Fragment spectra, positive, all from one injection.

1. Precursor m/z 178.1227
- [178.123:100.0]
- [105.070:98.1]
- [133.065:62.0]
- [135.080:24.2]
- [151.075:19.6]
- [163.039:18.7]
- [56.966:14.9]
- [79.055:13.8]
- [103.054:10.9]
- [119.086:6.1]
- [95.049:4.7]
Ion formula C11H16NO+; adduct and structure open. Collision energy 27.5.
Annotated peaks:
- 79.055 C6H7+
- 95.049 C6H7O+
- 103.054 C8H7+
- 105.070 C8H9+
- 119.086 C9H11+
- 133.065 C9H9O+
- 135.080 C9H11O+
- 178.123 C11H16NO+ precursor

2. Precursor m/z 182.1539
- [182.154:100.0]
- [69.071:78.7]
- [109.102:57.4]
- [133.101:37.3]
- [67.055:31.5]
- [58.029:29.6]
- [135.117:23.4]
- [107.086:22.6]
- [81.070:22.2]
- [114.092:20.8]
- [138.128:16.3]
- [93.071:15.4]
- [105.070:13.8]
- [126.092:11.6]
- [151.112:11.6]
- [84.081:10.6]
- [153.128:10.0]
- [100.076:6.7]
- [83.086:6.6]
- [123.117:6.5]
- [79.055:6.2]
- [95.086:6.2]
Ion C11H20NO+, likely [M+H]+ of C11H19NO; structure open. Collision energy 27.5.
Annotated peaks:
- 58.029 C2H4NO+
- 67.055 C5H7+
- 69.071 C5H9+
- 79.055 C6H7+
- 81.070 C6H9+
- 83.086 C6H11+
- 84.081 C5H10N+
- 93.071 C7H9+
- 95.086 C7H11+
- 100.076 C5H10NO+
- 105.070 C8H9+
- 107.086 C8H11+
- 109.102 C8H13+
- 114.092 C6H12NO+
- 123.117 C9H15+
- 126.092 C7H12NO+
- 133.101 C10H13+
- 135.117 C10H15+
- 138.128 C9H16N+
- 151.112 C10H15O+
- 153.128 C10H17O+
- 182.154 C11H20NO+ precursor

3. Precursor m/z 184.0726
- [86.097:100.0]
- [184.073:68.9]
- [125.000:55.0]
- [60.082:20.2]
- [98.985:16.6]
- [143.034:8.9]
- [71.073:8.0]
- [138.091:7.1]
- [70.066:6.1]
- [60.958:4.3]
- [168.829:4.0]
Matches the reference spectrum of Phosphocholine. Formula C5H15NO4P, ion [M]+, structure C[N+](C)(C)CCOP(=O)(O)O. Class: Organic nitrogen compounds > Organonitrogen compounds. Collision energy 27.5.
Annotated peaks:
- 60.082 C3H10N+ protonated trimethylamine
- 86.097 C5H12N+
- 98.985 H4O4P+
- 125.000 C2H6O4P+
- 184.073 C5H15NO4P+ precursor

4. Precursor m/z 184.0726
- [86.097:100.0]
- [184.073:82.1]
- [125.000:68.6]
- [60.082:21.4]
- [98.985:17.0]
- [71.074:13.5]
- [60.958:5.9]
Putatively Phosphocholine (C5H15NO4P, [M]+): C[N+](C)(C)CCOP(=O)(O)O. Compound class: Organonitrogen compounds. Collision energy 27.5.
Annotated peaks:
- 60.082 C3H10N+ protonated trimethylamine
- 86.097 C5H12N+
- 98.985 H4O4P+
- 125.000 C2H6O4P+
- 184.073 C5H15NO4P+ precursor

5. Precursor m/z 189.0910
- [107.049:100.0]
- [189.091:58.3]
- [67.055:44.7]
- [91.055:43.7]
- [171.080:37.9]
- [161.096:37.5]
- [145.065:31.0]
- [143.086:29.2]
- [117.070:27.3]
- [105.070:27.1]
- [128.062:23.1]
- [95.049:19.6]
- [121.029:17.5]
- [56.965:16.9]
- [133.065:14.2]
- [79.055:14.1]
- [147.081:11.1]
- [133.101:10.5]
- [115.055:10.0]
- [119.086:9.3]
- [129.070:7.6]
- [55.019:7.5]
Ion formula C12H13O2+; adduct and structure open. Collision energy 27.5.
Annotated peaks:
- 55.019 C3H3O+
- 67.055 C5H7+
- 79.055 C6H7+
- 91.055 C7H7+
- 95.049 C6H7O+
- 105.070 C8H9+
- 107.049 C7H7O+
- 115.055 C9H7+
- 117.070 C9H9+
- 119.086 C9H11+
- 121.029 C7H5O2+
- 128.062 C10H8+•
- 129.070 C10H9+
- 133.065 C9H9O+
- 133.101 C10H13+
- 143.086 C11H11+
- 145.065 C10H9O+
- 147.081 C10H11O+
- 161.096 C11H13O+
- 171.080 C12H11O+
- 189.091 C12H13O2+ precursor

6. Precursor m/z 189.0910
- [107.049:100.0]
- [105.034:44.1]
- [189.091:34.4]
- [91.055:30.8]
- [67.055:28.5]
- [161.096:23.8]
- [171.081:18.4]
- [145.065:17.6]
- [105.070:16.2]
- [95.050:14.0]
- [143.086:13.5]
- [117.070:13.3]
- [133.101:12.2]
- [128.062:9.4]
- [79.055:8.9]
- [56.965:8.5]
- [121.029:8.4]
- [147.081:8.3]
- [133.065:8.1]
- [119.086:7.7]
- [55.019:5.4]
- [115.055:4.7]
Ion formula C12H13O2+; adduct and structure open. Collision energy 27.5.
Annotated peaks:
- 55.019 C3H3O+
- 67.055 C5H7+
- 79.055 C6H7+
- 91.055 C7H7+
- 95.050 C6H7O+
- 105.034 C7H5O+
- 105.070 C8H9+
- 107.049 C7H7O+
- 115.055 C9H7+
- 117.070 C9H9+
- 119.086 C9H11+
- 121.029 C7H5O2+
- 133.065 C9H9O+
- 133.101 C10H13+
- 143.086 C11H11+
- 145.065 C10H9O+
- 147.081 C10H11O+
- 161.096 C11H13O+
- 171.081 C12H11O+
- 189.091 C12H13O2+ precursor

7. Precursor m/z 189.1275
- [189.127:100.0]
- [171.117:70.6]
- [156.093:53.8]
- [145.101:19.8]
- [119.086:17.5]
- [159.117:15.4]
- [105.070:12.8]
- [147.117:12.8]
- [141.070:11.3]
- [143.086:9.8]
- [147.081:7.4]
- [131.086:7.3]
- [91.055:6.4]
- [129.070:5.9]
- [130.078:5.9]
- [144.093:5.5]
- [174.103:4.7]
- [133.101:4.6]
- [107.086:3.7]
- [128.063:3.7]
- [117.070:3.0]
Ion formula C13H17O+; adduct and structure open. Collision energy 27.5.
Annotated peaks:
- 91.055 C7H7+
- 105.070 C8H9+
- 107.086 C8H11+
- 117.070 C9H9+
- 119.086 C9H11+
- 129.070 C10H9+
- 131.086 C10H11+
- 133.101 C10H13+
- 141.070 C11H9+
- 143.086 C11H11+
- 145.101 C11H13+
- 147.081 C10H11O+
- 147.117 C11H15+
- 156.093 C12H12+•
- 159.117 C12H15+
- 171.117 C13H15+
- 189.127 C13H17O+ precursor

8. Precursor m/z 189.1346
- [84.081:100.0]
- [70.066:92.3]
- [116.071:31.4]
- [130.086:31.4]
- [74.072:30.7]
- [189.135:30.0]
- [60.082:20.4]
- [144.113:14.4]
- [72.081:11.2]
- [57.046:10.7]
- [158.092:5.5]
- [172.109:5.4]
Ion formula C7H17N4O2+; adduct and structure open. Likely class: Carboxylic acids and derivatives. Collision energy 27.5.
Annotated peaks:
- 57.046 C2H5N2+
- 60.082 C3H10N+
- 70.066 C4H8N+
- 72.081 C4H10N+
- 84.081 C5H10N+
- 116.071 C5H10NO2+
- 130.086 C6H12NO2+
- 144.113 C6H14N3O+
- 158.092 C6H12N3O2+
- 172.109 C7H14N3O2+
- 189.135 C7H17N4O2+ precursor

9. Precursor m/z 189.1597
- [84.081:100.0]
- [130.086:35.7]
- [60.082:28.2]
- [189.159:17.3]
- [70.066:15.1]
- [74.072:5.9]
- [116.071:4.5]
[M+H]+, C9H20N2O2, C[N+](C)(C)CCCCC(N)C(=O)[O-], Nepsilon,nepsilon,nepsilon-trimethyllysine [level 2]. Belongs to Organic acids and derivatives > Carboxylic acids and derivatives. Collision energy 27.5.
Annotated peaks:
- 60.082 C3H10N+ protonated trimethylamine
- 84.081 C5H10N+
- 130.086 C6H12NO2+
- 189.159 C9H21N2O2+ precursor

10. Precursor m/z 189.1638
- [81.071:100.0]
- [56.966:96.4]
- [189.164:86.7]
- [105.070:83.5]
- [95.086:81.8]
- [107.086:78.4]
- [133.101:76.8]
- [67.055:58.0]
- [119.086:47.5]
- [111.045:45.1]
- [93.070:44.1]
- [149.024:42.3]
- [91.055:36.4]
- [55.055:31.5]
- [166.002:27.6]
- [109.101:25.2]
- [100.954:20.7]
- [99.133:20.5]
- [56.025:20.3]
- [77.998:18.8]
Ion formula C14H21+; adduct and structure open. Collision energy 27.5.
Annotated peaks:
- 55.055 C4H7+
- 67.055 C5H7+
- 81.071 C6H9+
- 91.055 C7H7+
- 93.070 C7H9+
- 95.086 C7H11+
- 105.070 C8H9+
- 107.086 C8H11+
- 109.101 C8H13+
- 119.086 C9H11+
- 133.101 C10H13+
- 189.164 C14H21+ precursor

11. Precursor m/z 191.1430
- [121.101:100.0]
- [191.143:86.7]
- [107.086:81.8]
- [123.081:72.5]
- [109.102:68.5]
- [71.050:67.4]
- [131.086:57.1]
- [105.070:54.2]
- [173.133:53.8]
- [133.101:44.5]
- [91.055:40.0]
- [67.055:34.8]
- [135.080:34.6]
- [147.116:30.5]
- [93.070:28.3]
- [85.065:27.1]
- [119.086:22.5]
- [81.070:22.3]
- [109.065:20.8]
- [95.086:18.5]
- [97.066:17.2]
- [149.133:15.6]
Ion formula C13H19O+; adduct and structure open. Collision energy 27.5.
Annotated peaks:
- 67.055 C5H7+
- 71.050 C4H7O+
- 81.070 C6H9+
- 85.065 C5H9O+
- 91.055 C7H7+
- 93.070 C7H9+
- 95.086 C7H11+
- 97.066 C6H9O+
- 105.070 C8H9+
- 107.086 C8H11+
- 109.065 C7H9O+
- 109.102 C8H13+
- 119.086 C9H11+
- 121.101 C9H13+
- 123.081 C8H11O+
- 131.086 C10H11+
- 133.101 C10H13+
- 135.080 C9H11O+
- 147.116 C11H15+
- 149.133 C11H17+
- 173.133 C13H17+
- 191.143 C13H19O+ precursor
Chance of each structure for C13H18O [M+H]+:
- 13% 4-(2,6,6-trimethylcyclohex-2-en-1-ylidene)but-3-en-2-one, CC(=O)C=C=C1C(C)=CCCC1(C)C
- 4% 4-(6,6-dimethyl-2-bicyclo[3.1.1]hept-2-enyl)but-3-en-2-one, CC(=O)C=CC1=CCC2CC1C2(C)C
- 83% not listed

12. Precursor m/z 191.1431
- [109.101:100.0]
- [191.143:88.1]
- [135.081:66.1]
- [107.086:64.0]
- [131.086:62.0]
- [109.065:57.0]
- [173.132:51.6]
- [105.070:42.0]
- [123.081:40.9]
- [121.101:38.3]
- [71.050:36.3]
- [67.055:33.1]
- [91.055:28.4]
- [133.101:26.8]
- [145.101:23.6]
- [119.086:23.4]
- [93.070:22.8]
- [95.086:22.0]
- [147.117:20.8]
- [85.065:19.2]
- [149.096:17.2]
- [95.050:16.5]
Ion formula C13H19O+; adduct and structure open. Collision energy 27.5.
Annotated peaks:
- 67.055 C5H7+
- 71.050 C4H7O+
- 85.065 C5H9O+
- 91.055 C7H7+
- 93.070 C7H9+
- 95.050 C6H7O+
- 95.086 C7H11+
- 105.070 C8H9+
- 107.086 C8H11+
- 109.065 C7H9O+
- 109.101 C8H13+
- 119.086 C9H11+
- 121.101 C9H13+
- 123.081 C8H11O+
- 131.086 C10H11+
- 133.101 C10H13+
- 135.081 C9H11O+
- 145.101 C11H13+
- 147.117 C11H15+
- 149.096 C10H13O+
- 173.132 C13H17+
- 191.143 C13H19O+ precursor
Chance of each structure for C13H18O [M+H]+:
- 23% 4-(2,6,6-trimethylcyclohex-2-en-1-ylidene)but-3-en-2-one, CC(=O)C=C=C1C(C)=CCCC1(C)C
- 8% 4-(6,6-dimethyl-2-bicyclo[3.1.1]hept-2-enyl)but-3-en-2-one, CC(=O)C=CC1=CCC2CC1C2(C)C
- 69% not listed

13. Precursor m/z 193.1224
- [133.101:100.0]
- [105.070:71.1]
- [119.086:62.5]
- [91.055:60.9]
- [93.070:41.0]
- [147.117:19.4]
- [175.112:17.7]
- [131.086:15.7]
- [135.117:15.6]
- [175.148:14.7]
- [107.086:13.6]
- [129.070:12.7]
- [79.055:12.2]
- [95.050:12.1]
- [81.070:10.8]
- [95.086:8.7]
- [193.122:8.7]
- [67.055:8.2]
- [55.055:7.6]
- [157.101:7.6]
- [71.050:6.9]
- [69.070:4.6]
Ion formula C12H17O2+; adduct and structure open. Collision energy 27.5.
Annotated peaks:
- 55.055 C4H7+
- 67.055 C5H7+
- 69.070 C5H9+
- 71.050 C4H7O+
- 79.055 C6H7+
- 81.070 C6H9+
- 91.055 C7H7+
- 93.070 C7H9+
- 95.050 C6H7O+
- 95.086 C7H11+
- 105.070 C8H9+
- 107.086 C8H11+
- 119.086 C9H11+
- 129.070 C10H9+
- 131.086 C10H11+
- 133.101 C10H13+
- 135.117 C10H15+
- 147.117 C11H15+
- 157.101 C12H13+
- 175.112 C12H15O+
- 193.122 C12H17O2+ precursor

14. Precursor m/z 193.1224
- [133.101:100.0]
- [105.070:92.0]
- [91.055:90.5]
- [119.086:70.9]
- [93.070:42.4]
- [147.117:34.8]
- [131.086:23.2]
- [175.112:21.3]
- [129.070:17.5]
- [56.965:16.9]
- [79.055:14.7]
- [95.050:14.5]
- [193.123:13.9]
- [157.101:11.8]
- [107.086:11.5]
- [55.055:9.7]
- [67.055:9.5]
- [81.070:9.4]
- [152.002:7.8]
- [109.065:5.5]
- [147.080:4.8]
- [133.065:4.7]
Ion formula C12H17O2+; adduct and structure open. Collision energy 27.5.
Annotated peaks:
- 55.055 C4H7+
- 67.055 C5H7+
- 79.055 C6H7+
- 81.070 C6H9+
- 91.055 C7H7+
- 93.070 C7H9+
- 95.050 C6H7O+
- 105.070 C8H9+
- 107.086 C8H11+
- 109.065 C7H9O+
- 119.086 C9H11+
- 129.070 C10H9+
- 131.086 C10H11+
- 133.065 C9H9O+
- 133.101 C10H13+
- 147.080 C10H11O+
- 147.117 C11H15+
- 157.101 C12H13+
- 175.112 C12H15O+
- 193.123 C12H17O2+ precursor

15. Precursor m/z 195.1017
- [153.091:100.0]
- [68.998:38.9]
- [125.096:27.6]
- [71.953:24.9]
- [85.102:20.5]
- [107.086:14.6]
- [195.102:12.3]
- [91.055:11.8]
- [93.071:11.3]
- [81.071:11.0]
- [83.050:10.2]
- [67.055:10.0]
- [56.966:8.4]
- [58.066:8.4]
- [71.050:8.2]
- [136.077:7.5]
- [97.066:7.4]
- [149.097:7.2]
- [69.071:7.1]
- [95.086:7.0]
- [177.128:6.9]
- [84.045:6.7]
Ion formula C11H15O3+; adduct and structure open. Collision energy 27.5.
Annotated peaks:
- 67.055 C5H7+
- 68.998 C3HO2+
- 69.071 C5H9+
- 71.050 C4H7O+
- 81.071 C6H9+
- 83.050 C5H7O+
- 91.055 C7H7+
- 93.071 C7H9+
- 95.086 C7H11+
- 97.066 C6H9O+
- 107.086 C8H11+
- 125.096 C8H13O+
- 149.097 C10H13O+
- 153.091 C9H13O2+
- 195.102 C11H15O3+ precursor

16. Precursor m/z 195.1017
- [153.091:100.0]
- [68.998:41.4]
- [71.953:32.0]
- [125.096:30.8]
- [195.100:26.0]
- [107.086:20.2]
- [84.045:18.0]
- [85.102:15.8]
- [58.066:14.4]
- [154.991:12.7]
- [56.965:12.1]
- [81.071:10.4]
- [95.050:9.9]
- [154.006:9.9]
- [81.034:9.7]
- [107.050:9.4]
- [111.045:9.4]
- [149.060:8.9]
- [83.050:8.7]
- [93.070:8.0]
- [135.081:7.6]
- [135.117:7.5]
Ion formula C11H15O3+; adduct and structure open. Collision energy 27.5.
Annotated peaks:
- 68.998 C3HO2+
- 81.034 C5H5O+
- 81.071 C6H9+
- 83.050 C5H7O+
- 93.070 C7H9+
- 95.050 C6H7O+
- 107.050 C7H7O+
- 107.086 C8H11+
- 111.045 C6H7O2+
- 125.096 C8H13O+
- 135.081 C9H11O+
- 149.060 C9H9O2+
- 153.091 C9H13O2+
- 195.100 C11H15O3+ precursor

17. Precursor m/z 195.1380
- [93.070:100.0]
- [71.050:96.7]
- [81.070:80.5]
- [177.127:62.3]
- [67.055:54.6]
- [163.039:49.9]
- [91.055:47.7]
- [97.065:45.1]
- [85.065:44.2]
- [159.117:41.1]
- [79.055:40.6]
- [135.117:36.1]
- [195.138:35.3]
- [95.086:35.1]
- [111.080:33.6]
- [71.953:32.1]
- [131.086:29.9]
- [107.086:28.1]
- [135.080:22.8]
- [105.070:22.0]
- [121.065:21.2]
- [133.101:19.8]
Ion formula C12H19O2+; adduct and structure open. Collision energy 27.5.
Annotated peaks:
- 67.055 C5H7+
- 71.050 C4H7O+
- 79.055 C6H7+
- 81.070 C6H9+
- 85.065 C5H9O+
- 91.055 C7H7+
- 93.070 C7H9+
- 95.086 C7H11+
- 97.065 C6H9O+
- 105.070 C8H9+
- 107.086 C8H11+
- 111.080 C7H11O+
- 121.065 C8H9O+
- 131.086 C10H11+
- 133.101 C10H13+
- 135.080 C9H11O+
- 135.117 C10H15+
- 159.117 C12H15+
- 177.127 C12H17O+
- 195.138 C12H19O2+ precursor

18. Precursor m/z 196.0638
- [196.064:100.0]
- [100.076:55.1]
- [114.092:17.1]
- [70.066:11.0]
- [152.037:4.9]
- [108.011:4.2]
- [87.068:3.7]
Level 2: MES | C6H13NO4S | [M+H]+ | O=S(=O)(O)CCN1CCOCC1. Belongs to Organoheterocyclic compounds > Oxazinanes. Collision energy 27.5.
Annotated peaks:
- 70.066 C4H8N+
- 100.076 C5H10NO+ methylene-morpholinium
- 108.011 C2H6NO2S+
- 114.092 C6H12NO+
- 152.037 C4H10NO3S+
- 196.064 C6H14NO4S+ precursor

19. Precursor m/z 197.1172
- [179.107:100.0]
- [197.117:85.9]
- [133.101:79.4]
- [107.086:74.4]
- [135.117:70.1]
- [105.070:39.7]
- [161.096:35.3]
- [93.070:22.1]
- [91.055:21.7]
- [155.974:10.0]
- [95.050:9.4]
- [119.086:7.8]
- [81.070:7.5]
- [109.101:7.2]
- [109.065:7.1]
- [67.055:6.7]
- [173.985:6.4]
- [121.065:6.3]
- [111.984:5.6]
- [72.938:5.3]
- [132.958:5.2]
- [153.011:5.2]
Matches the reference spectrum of Loliolide. Formula C11H16O3, ion [M+H]+, structure CC1(C)CC(O)CC2(C)OC(=O)C=C12. Class: Organoheterocyclic compounds > Benzofurans. Collision energy 27.5.
Annotated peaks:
- 81.070 C6H9+
- 91.055 C7H7+
- 93.070 C7H9+
- 95.050 C6H7O+
- 105.070 C8H9+
- 107.086 C8H11+
- 109.065 C7H9O+
- 109.101 C8H13+
- 119.086 C9H11+
- 121.065 C8H9O+
- 133.101 C10H13+
- 135.117 C10H15+
- 161.096 C11H13O+
- 179.107 C11H15O2+
- 197.117 C11H17O3+ precursor

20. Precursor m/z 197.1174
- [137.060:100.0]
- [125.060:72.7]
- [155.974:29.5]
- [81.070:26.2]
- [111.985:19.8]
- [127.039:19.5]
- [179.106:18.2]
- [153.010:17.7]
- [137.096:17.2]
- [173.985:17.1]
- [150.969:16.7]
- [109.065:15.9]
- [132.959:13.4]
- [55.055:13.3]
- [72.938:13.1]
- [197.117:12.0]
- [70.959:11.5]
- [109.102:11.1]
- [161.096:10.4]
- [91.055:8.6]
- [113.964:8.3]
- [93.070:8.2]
Ion formula C11H17O3+; adduct and structure open. Collision energy 27.5.
Annotated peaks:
- 55.055 C4H7+
- 81.070 C6H9+
- 91.055 C7H7+
- 93.070 C7H9+
- 109.065 C7H9O+
- 109.102 C8H13+
- 125.060 C7H9O2+
- 127.039 C6H7O3+
- 137.060 C8H9O2+
- 137.096 C9H13O+
- 161.096 C11H13O+
- 197.117 C11H17O3+ precursor

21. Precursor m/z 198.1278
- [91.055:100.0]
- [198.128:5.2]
Ion formula C14H16N+; adduct and structure open. Likely class: Benzene and substituted derivatives. Collision energy 27.5.
Annotated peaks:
- 91.055 C7H7+
- 198.128 C14H16N+ precursor

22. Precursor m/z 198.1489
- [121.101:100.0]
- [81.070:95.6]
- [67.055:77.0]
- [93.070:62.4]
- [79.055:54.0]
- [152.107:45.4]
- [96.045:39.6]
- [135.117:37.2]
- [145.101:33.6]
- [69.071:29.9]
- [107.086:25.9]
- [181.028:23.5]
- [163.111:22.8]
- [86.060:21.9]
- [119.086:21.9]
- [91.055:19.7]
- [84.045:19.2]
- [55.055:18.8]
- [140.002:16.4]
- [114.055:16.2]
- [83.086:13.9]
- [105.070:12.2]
Ion formula C11H20NO2+; adduct and structure open. Collision energy 27.5.
Annotated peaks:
- 55.055 C4H7+
- 67.055 C5H7+
- 69.071 C5H9+
- 79.055 C6H7+
- 81.070 C6H9+
- 83.086 C6H11+
- 84.045 C4H6NO+
- 86.060 C4H8NO+
- 91.055 C7H7+
- 93.070 C7H9+
- 96.045 C5H6NO+
- 105.070 C8H9+
- 107.086 C8H11+
- 114.055 C5H8NO2+
- 119.086 C9H11+
- 121.101 C9H13+
- 135.117 C10H15+
- 145.101 C11H13+
- 152.107 C9H14NO+
- 163.111 C11H15O+

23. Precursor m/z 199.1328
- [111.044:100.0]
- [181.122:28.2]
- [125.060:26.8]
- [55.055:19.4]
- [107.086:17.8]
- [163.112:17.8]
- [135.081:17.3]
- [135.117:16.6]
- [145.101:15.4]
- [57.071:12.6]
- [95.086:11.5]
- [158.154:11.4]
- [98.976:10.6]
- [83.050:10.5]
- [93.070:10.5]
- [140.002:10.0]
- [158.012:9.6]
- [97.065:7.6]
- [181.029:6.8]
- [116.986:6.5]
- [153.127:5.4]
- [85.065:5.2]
Ion formula C11H19O3+; adduct and structure open. Collision energy 27.5.
Annotated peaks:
- 55.055 C4H7+
- 57.071 C4H9+
- 83.050 C5H7O+
- 85.065 C5H9O+
- 93.070 C7H9+
- 95.086 C7H11+
- 97.065 C6H9O+
- 107.086 C8H11+
- 111.044 C6H7O2+
- 125.060 C7H9O2+
- 135.081 C9H11O+
- 135.117 C10H15+
- 145.101 C11H13+
- 153.127 C10H17O+
- 163.112 C11H15O+
- 181.122 C11H17O2+

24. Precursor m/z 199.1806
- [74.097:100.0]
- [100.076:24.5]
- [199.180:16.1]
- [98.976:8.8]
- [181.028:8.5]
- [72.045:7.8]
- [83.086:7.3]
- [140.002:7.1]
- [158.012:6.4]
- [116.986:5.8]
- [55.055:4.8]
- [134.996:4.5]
Ion C11H23N2O+, likely [M+H]+ of C11H22N2O; structure open. Likely class: Organic carbonic acids and derivatives. Collision energy 27.5.
Annotated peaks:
- 55.055 C4H7+
- 72.045 C3H6NO+
- 74.097 C4H12N+
- 83.086 C6H11+
- 100.076 C5H10NO+
- 199.180 C11H23N2O+ precursor
Chance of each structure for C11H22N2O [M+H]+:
- 20% 3-cyclohexyl-1,1-diethylurea, CCN(CC)C(=O)NC1CCCCC1
- 80% not listed

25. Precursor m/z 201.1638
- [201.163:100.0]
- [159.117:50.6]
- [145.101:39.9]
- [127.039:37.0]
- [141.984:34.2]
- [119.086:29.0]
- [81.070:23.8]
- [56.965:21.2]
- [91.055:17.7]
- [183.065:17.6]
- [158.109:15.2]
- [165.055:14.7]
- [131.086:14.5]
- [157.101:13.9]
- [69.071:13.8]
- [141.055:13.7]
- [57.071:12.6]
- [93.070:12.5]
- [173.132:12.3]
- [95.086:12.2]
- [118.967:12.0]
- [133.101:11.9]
Ion formula C15H21+; adduct and structure open. Collision energy 27.5.
Annotated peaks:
- 57.071 C4H9+
- 69.071 C5H9+
- 81.070 C6H9+
- 91.055 C7H7+
- 93.070 C7H9+
- 95.086 C7H11+
- 119.086 C9H11+
- 131.086 C10H11+
- 133.101 C10H13+
- 145.101 C11H13+
- 157.101 C12H13+
- 158.109 C12H14+•
- 159.117 C12H15+
- 173.132 C13H17+
- 201.163 C15H21+ precursor

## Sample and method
Species named by the depositors: Physcomitrium patens
Acquired on: Q Exactive
Dataset: Reference metabolome of Physcomitrium patens, several tissues, redundant spectra removed
